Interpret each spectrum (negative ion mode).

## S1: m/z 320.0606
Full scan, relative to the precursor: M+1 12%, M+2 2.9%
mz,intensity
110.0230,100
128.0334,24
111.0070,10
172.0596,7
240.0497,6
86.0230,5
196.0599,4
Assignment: C11H14NO10-; most likely C11H15NO10 as [M-H]-. No structure assigned. Likely class: Carboxylic acids and derivatives. It comes off at 12.4 min. CE 35.
Chance of each structure for C11H15NO10 [M-H]-: O=C(O)CCC(NC(=O)CC(O)(CC(=O)O)C(=O)O)C(=O)O (47%); O=C(O)CCC(NC(=O)C(O)(CC(=O)O)CC(=O)O)C(=O)O (30%); other (23%)
Peak formulas, by exact mass: 240.0497: C10H10NO6- (loss of CH4O4)

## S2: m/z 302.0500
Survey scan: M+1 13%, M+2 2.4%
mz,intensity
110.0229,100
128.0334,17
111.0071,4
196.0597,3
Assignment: C11H12NO9-; most likely C11H13NO9 as [M-H]-. No structure assigned. Likely class: Carboxylic acids and derivatives. It comes off at 12.5 min. CE 35.
Chance of each structure for C11H13NO9 [M-H]-: O=C(O)CCC(C(=O)O)N1C(=O)CC(O)(CC(=O)O)C1=O (12%); O=C(O)C=C(CC(=O)NC(CCC(=O)O)C(=O)O)C(=O)O (in silico) (11%); other (77%)

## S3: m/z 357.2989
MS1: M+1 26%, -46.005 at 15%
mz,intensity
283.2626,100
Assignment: The ion is C21H41O4-. It comes off at 1.6 min. CE 35.
Peak formulas, by exact mass: 283.2626: C18H35O2- (loss of C3H6O2)

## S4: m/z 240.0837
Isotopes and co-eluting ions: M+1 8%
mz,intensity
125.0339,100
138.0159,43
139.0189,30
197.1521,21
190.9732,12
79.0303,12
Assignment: Best structure, with high confidence: pantothenic acid, CC(C)(CO)C(O)C(=O)NCCC(=O)O (C9H17NO5, [M+Na-2H]-). Likely class: Organooxygen compounds. This ion alone may not settle the call. It comes off at 3.1 min. CE 35.
Peak formulas, by exact mass: 138.0159: C4H5NNaO3-

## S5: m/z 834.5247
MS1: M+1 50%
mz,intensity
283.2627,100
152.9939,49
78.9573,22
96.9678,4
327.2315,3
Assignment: C46H77NO10P-; most likely C46H78NO10P as [M-H]-. No structure assigned. Likely class: Glycerophospholipids. It comes off at 1.4 min. CE 35.
Peak formulas, by exact mass: 283.2627: C18H35O2-

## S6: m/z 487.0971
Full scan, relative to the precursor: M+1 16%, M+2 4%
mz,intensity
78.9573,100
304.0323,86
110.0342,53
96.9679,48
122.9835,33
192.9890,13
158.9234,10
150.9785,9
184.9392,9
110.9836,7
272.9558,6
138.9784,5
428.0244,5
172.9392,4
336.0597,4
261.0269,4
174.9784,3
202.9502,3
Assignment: Putatively Citicoline (C14H26N4O11P2, [M-H]-): C[N+](C)(C)CCOP(=O)([O-])OP(=O)(O)OCC1OC(n2ccc(N)nc2=O)C(O)C1O. Belongs to Nucleosides, nucleotides, and analogues > Pyrimidine nucleotides. It comes off at 8.4 min. CE 35.
Peak formulas, by exact mass: 272.9558: C5H7O9P2-; 428.0244: C11H16N3O11P2- (loss of C3H9N)

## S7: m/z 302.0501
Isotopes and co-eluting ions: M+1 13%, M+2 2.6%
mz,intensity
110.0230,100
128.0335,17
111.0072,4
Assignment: C11H12NO9-; most likely C11H13NO9 as [M-H]-. No structure assigned. Likely class: Carboxylic acids and derivatives. It comes off at 12.9 min. CE 35.
Chance of each structure for C11H13NO9 [M-H]-: O=C(O)CCC(C(=O)O)N1C(=O)CC(O)(CC(=O)O)C1=O (12%); O=C(O)C=C(CC(=O)NC(CCC(=O)O)C(=O)O)C(=O)O (in silico) (11%); other (77%)

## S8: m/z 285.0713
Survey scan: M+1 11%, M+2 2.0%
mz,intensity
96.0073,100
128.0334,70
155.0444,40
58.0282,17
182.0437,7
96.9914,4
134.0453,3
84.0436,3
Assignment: The ion is C11H13N2O7-. Likely class: Carboxylic acids and derivatives. It comes off at 9.9 min. CE 35.

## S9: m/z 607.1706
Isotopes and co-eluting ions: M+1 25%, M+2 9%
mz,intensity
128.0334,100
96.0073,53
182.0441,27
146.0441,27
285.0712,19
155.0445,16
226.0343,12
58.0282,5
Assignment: The ion is C22H31N4O16-. It comes off at 10.0 min. CE 35.
Chance of each structure for C11H16N2O8 [2M-H]-: spaglumic acid, CC(=O)NC(CC(=O)O)C(=O)NC(CCC(=O)O)C(=O)O (30%); CC(=O)NC(CC(=O)NC(CCC(=O)O)C(=O)O)C(=O)O (11%); other (59%)
Peak formulas, by exact mass: 285.0712: C11H13N2O7-

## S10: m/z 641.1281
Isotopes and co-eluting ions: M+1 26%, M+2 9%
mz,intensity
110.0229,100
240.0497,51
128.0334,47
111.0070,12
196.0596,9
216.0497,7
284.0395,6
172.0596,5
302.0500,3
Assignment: C22H29N2O20-; most likely C11H15NO10 as [2M-H]-. No structure assigned. Likely class: Carboxylic acids and derivatives. This ion alone may not settle the call. It comes off at 12.5 min. CE 35.
Peak formulas, by exact mass: 216.0497: C8H10NO6-; 240.0497: C10H10NO6-; 284.0395: C11H10NO8-

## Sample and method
Organism or sample type: Mus musculus
Acquired on: Thermo Q Exactive Orbitrap
Sample metadata: health: normal pregnancy (euglycemic); treatment: 13C-glucose infusion of dam for 3 hours; material: fetal brain; genotype: wild type dam; time: embryonic day 15
Data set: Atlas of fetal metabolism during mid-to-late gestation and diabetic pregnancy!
